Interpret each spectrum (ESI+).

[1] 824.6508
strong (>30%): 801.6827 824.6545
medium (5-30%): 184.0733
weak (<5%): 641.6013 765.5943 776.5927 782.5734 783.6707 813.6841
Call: [M+H]+ of PC O-40:4, C48H90NO7P (rule-based lipid annotation). RT = 8.2 min

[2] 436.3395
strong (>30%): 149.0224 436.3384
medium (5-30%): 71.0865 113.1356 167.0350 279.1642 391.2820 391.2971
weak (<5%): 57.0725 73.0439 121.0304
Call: Ion C26H46NO4+, likely [M+NH4]+ of C26H42O4; structure open. Class: Benzene and substituted derivatives. RT = 8.3 min

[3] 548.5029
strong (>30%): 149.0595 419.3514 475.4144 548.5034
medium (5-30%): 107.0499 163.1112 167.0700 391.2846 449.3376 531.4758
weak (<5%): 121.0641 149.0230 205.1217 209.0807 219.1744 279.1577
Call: Ion formula C35H66NO3+; adduct and structure open. Class: Fatty Acyls. RT = 8.3 min

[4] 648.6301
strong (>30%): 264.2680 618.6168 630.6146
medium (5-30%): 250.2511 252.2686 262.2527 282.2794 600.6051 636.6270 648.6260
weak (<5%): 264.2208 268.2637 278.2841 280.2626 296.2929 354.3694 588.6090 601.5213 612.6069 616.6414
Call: Head-group and chain ions give ceramide: Cer 18:1;O2/24:1, C42H81NO3, [M+H]+. RT = 8.7 min

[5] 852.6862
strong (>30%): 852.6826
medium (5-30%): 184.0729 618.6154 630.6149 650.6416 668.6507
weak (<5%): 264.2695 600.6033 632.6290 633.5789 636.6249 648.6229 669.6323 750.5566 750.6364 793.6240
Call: Level 3: PC O-42:4 | C50H94NO7P | [M+H]+. Only the total of carbons and double bonds is known. RT = 8.7 min

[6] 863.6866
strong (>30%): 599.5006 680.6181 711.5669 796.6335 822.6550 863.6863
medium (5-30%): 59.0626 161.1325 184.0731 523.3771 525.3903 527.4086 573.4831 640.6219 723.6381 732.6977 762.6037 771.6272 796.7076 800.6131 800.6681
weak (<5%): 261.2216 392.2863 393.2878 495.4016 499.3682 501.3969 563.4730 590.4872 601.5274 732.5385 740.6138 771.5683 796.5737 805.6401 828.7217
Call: Unassigned. RT = 9.2 min

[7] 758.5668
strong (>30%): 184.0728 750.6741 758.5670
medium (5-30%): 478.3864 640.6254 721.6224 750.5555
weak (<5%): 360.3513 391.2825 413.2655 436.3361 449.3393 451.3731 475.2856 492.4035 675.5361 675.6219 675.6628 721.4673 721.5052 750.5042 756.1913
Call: PC 34:2, C42H80NO8P, [M+H]+; phosphatidylcholine by its class-specific fragments. RT = 9.5 min

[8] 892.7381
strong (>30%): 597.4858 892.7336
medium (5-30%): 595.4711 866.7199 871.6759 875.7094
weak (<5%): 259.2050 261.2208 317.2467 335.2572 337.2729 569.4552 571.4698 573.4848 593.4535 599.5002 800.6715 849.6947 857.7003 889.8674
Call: Ion formula C57H98NO6+; adduct and structure open. Class: Glycerolipids. RT = 9.7 min

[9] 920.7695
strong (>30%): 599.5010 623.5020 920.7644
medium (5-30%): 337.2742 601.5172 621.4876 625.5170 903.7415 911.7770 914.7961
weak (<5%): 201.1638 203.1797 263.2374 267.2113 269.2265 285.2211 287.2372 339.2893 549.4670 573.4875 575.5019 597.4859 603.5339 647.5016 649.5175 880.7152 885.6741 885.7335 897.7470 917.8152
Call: Level 3: TG 56:8 | C59H98O6 | [M+NH4]+. RT = 10.0 min

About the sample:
Species: Homo sapiens
Material: plasma
Project: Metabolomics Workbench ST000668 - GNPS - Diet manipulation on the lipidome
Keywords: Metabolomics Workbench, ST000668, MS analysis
